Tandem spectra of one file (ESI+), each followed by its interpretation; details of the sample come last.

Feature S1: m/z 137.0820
strong (>30%): 96.056 [C4H6N3+ loss of C2H3N] 110.071 [C5H8N3+ loss of HCN] 137.082 [C6H9N4+ precursor]
medium (5-30%): 54.034 [C3H4N+ loss of C3H5N3] 68.050 [C4H6N+ loss of C2H3N3] 69.045 [C3H5N2+ loss of C3H4N2] 70.066 [C4H8N+ loss of C2HN3] 95.061 [C5H7N2+ loss of CH2N2] 97.064
weak (<5%): 81.045 [C4H5N2+ loss of C2H4N2]
Assignment: The ion is C6H9N4+. Retention time: 971 s.

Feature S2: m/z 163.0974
strong (>30%): 54.035 [C3H4N+] 81.045 [C4H5N2+ loss of C4H6N2] 122.071 [C6H8N3+ loss of C2H3N] 163.098 [C8H11N4+ precursor]
medium (5-30%): 68.050 [C4H6N+ loss of C4H5N3] 82.053 95.061 [C5H7N2+ loss of C3H4N2] 108.056 [C5H6N3+ loss of C3H5N] 123.079 [C6H9N3+•] 136.087 [C7H10N3+ loss of HCN]
Assignment: The ion is C8H11N4+. Retention time: 972 s.

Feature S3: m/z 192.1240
strong (>30%): 110.072 [C5H8N3+ loss of C4H6N2] 111.079 151.098 [C7H11N4+ loss of C2H3N] 192.124 [C9H14N5+ precursor]
medium (5-30%): 109.076 [C6H9N2+ loss of C3H5N3] 124.087 [C6H10N3+ loss of C3H4N2] 134.071 [C7H8N3+ loss of C2H6N2] 149.082 [C7H9N4+ loss of C2H5N] 150.103 [C8H12N3+ loss of CH2N2] 175.098 [C9H11N4+ loss of NH3]
Assignment: The ion is C9H14N5+. Retention time: 972 s.

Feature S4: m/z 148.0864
strong (>30%): 148.087 [C8H10N3+ precursor]
medium (5-30%): 66.034 [C4H4N+ loss of C4H6N2] 80.050 [C5H6N+ loss of C3H4N2] 107.061 [C6H7N2+ loss of C2H3N] 108.068 [C6H8N2+•] 110.072 [C5H8N3+ loss of C3H2] 111.079 121.076 [C7H9N2+ loss of HCN]
weak (<5%): 67.030 [C3H3N2+ loss of C5H7N] 94.066 [C6H8N+ loss of C2H2N2]
Assignment: The ion is C8H10N3+. May be an in-source fragment. Retention time: 973 s.

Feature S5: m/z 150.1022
strong (>30%): 109.076 [C6H9N2+ loss of C2H3N] 110.084 150.103 [C8H12N3+ precursor]
medium (5-30%): 68.050 [C4H6N+ loss of C4H6N2] 82.066 [C5H8N+ loss of C3H4N2] 95.061 [C5H7N2+ loss of C3H5N] 107.061 [C6H7N2+ loss of C2H5N] 122.071 [C6H8N3+ loss of C2H4] 123.092 [C7H11N2+ loss of HCN] 133.076 [C8H9N2+ loss of NH3]
Assignment: The ion is C8H12N3+. Retention time: 973 s.

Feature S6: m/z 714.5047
strong (>30%): 57.071 [C4H9+] 67.055 [C5H7+] 71.086 [C5H11+] 79.055 [C6H7+] 81.070 [C6H9+] 91.055 [C7H7+] 93.070 [C7H9+] 95.086 [C7H11+] 109.101 [C8H13+] 573.487 [C37H65O4+]
Assignment: Level 3: PE 34:3 | C39H72NO8P | [M+H]+. Retention time: 974 s.

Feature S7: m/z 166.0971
strong (>30%): 83.061 [C4H7N2+ loss of C4H5NO] 124.087 [C6H10N3+ loss of C2H2O] 166.097 [C8H12N3O+ precursor]
medium (5-30%): 56.050 [C3H6N+] 70.066 [C4H8N+ loss of C4H4N2O] 97.076 [C5H9N2+ loss of C3H3NO] 107.061 [C6H7N2+ loss of C2H5NO] 120.056 [C6H6N3+ loss of C2H6O] 123.092 [C7H11N2+ loss of HNCO] 125.071 [C6H9N2O+ loss of C2H3N]
Assignment: Ion C8H12N3O+, likely [M+H]+ of C8H11N3O; structure open. Retention time: 974 s.
Ranked candidates for C8H11N3O [M+H]+: N-(2,5-dimethylpyrimidin-4-yl)acetamide, CC(=O)Nc1nc(C)ncc1C (in silico): 0.07 | CC(=O)Nc1cnc(C)nc1C (in silico): 0.04 | something else: 0.89

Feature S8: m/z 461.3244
strong (>30%): 67.055 [C5H7+] 79.055 [C6H7+] 81.070 [C6H9+] 91.055 [C7H7+] 93.070 [C7H9+] 105.070 [C8H9+] 119.086 [C9H11+] 131.086 [C10H11+]
medium (5-30%): 145.101 [C11H13+] 369.278 [C25H37O2+ loss of C3H8O3]
Assignment: The ion is C28H45O5+. Retention time: 974 s.

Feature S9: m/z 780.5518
strong (>30%): 86.097 [C5H12N+] 125.000 [C2H6O4P+] 184.073 [C5H15NO4P+]
medium (5-30%): 60.081 [C3H10N+] 71.074 98.985 [H4O4P+]
weak (<5%): 104.107
Assignment: phosphatidylcholine; PC 36:5; C44H78NO8P; [M+H]+. Retention time: 975 s.

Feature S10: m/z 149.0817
strong (>30%): 122.071 [C6H8N3+ loss of HCN] 149.082 [C7H9N4+ precursor]
medium (5-30%): 67.030 [C3H3N2+ loss of C4H6N2] 79.030 [C4H3N2+ loss of C3H6N2] 81.045 [C4H5N2+ loss of C3H4N2] 95.061 [C5H7N2+ loss of C2H2N2] 106.040 [C5H4N3+ loss of C2H5N] 107.061 [C6H7N2+ loss of CH2N2] 108.056 [C5H6N3+ loss of C2H3N] 140.082
Assignment: The ion is C7H9N4+. Retention time: 975 s.

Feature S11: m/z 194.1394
strong (>30%): 110.071 [C5H8N3+ loss of C4H8N2] 111.092 [C6H11N2+ loss of C3H5N3] 112.087 [C5H10N3+ loss of C4H6N2] 153.113 [C7H13N4+ loss of C2H3N] 194.140 [C9H16N5+ precursor]
medium (5-30%): 56.050 [C3H6N+] 111.079 136.087 [C7H10N3+ loss of C2H6N2] 151.098 [C7H11N4+ loss of C2H5N] 177.113
Assignment: Best ion formula, uncertain: C9H16N5+. Retention time: 975 s.

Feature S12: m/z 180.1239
strong (>30%): 97.076 [C5H9N2+ loss of C3H5N3] 139.098 [C6H11N4+ loss of C2H3N] 180.124 [C8H14N5+ precursor]
medium (5-30%): 55.055 [C4H7+] 80.050 [C5H6N+] 95.061 [C5H7N2+ loss of C3H7N3] 113.964 137.082 [C6H9N4+ loss of C2H5N] 138.085 138.102 [C7H12N3+ loss of CH2N2]
Assignment: Best ion formula, uncertain: C8H14N5+. Retention time: 975 s.

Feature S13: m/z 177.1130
strong (>30%): 95.061 [C5H7N2+ loss of C4H6N2] 136.087 [C7H10N3+ loss of C2H3N] 177.113 [C9H13N4+ precursor]
medium (5-30%): 54.034 [C3H4N+] 68.050 [C4H6N+] 109.076 [C6H9N2+ loss of C3H4N2] 122.071 [C6H8N3+ loss of C3H5N] 134.071 [C7H8N3+ loss of C2H5N] 135.066 [C6H7N4+ loss of C3H6] 137.095 [C7H11N3+•]
Assignment: The ion is C9H13N4+. Retention time: 975 s.

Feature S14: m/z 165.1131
strong (>30%): 56.050 [C3H6N+] 81.045 [C4H5N2+ loss of C4H8N2] 83.061 [C4H7N2+ loss of C4H6N2] 122.071 [C6H8N3+ loss of C2H5N] 124.087 [C6H10N3+ loss of C2H3N] 165.113 [C8H13N4+ precursor]
medium (5-30%): 68.050 [C4H6N+ loss of C4H7N3] 97.076 [C5H9N2+ loss of C3H4N2] 107.061 [C6H7N2+ loss of C2H6N2] 148.087 [C8H10N3+ loss of NH3]
Assignment: The ion is C8H13N4+. Retention time: 976 s.

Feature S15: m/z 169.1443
strong (>30%): 59.061 [C2H7N2+] 84.081 [C5H10N+ loss of C3H7N3] 111.092 [C6H11N2+ loss of C2H6N2] 169.145 [C8H17N4+ precursor]
medium (5-30%): 56.050 [C3H6N+] 70.066 [C4H8N+ loss of C4H9N3] 85.077 [C4H9N2+ loss of C4H8N2] 110.072 [C5H8N3+ loss of C3H9N] 112.087 [C5H10N3+ loss of C3H7N] 128.118 [C6H14N3+ loss of C2H3N]
Assignment: The ion is C8H17N4+. Retention time: 976 s.

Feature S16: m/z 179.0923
strong (>30%): 68.050 [C4H6N+] 95.061 [C5H7N2+ loss of C3H4N2O] 137.082 [C6H9N4+ loss of C2H2O]
medium (5-30%): 69.045 [C3H5N2+] 96.056 [C4H6N3+ loss of C4H5NO] 110.072 [C5H8N3+ loss of C3H3NO] 120.056 [C6H6N3+ loss of C2H5NO] 136.087 [C7H10N3+ loss of HNCO] 138.103 179.093 [C8H11N4O+ precursor]
Assignment: The ion is C8H11N4O+. Retention time: 976 s.

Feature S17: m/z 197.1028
strong (>30%): 113.082 [C4H9N4+ loss of C4H4O2] 155.093 [C6H11N4O+ loss of C2H2O]
medium (5-30%): 71.061 [C3H7N2+] 95.061 [C5H7N2+] 96.056 [C4H6N3+] 110.071 [C5H8N3+ loss of C3H5NO2] 137.082 [C6H9N4+ loss of C2H4O2] 151.098 [C7H11N4+ loss of CH2O2] 179.093 [C8H11N4O+ loss of H2O] 197.103 [C8H13N4O2+ precursor]
Assignment: Best ion formula, uncertain: C8H13N4O2+. Retention time: 977 s.

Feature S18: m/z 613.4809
strong (>30%): 67.055 [C5H7+] 79.055 [C6H7+] 81.070 [C6H9+] 91.055 [C7H7+] 93.070 [C7H9+] 95.086 [C7H11+] 105.070 [C8H9+] 119.086 [C9H11+] 131.086 [C10H11+]
medium (5-30%): 55.055 [C4H7+]
Assignment: Ion C39H65O5+, likely [M+H]+ of C39H64O5; structure open. Class: Glycerolipids. Retention time: 978 s.

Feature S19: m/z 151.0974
strong (>30%): 110.072 [C5H8N3+ loss of C2H3N] 111.079 151.098 [C7H11N4+ precursor]
medium (5-30%): 68.050 [C4H6N+ loss of C3H5N3] 69.045 [C3H5N2+ loss of C4H6N2] 83.061 [C4H7N2+ loss of C3H4N2] 87.005 109.076 [C6H9N2+ loss of CH2N2] 113.964 124.087 [C6H10N3+ loss of HCN]
Assignment: The ion is C7H11N4+. Retention time: 978 s.

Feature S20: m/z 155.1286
strong (>30%): 72.081 [C4H10N+ loss of C3H5N3] 98.072 [C4H8N3+ loss of C3H7N] 114.103 [C5H12N3+ loss of C2H3N] 155.129 [C7H15N4+ precursor]
medium (5-30%): 55.055 [C4H7+] 70.066 [C4H8N+ loss of C3H7N3] 72.938 97.076 [C5H9N2+ loss of C2H6N2] 112.087 [C5H10N3+ loss of C2H5N] 113.964
Assignment: The ion is C7H15N4+. Retention time: 978 s.

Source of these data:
Sample origin: Arabidopsis thaliana
MS platform: Q Exactive
Sample: extract: methanol-water (1:1); method: C18 reverse phase, positive ESI, Q Exactive; setting: far-red enriched light; genotype: sulfotransferase 2a mutant; material: leaves; treatment: wounding; time: 6 h after wounding
Project: Athaliana WT mutant 0-6h positive mode
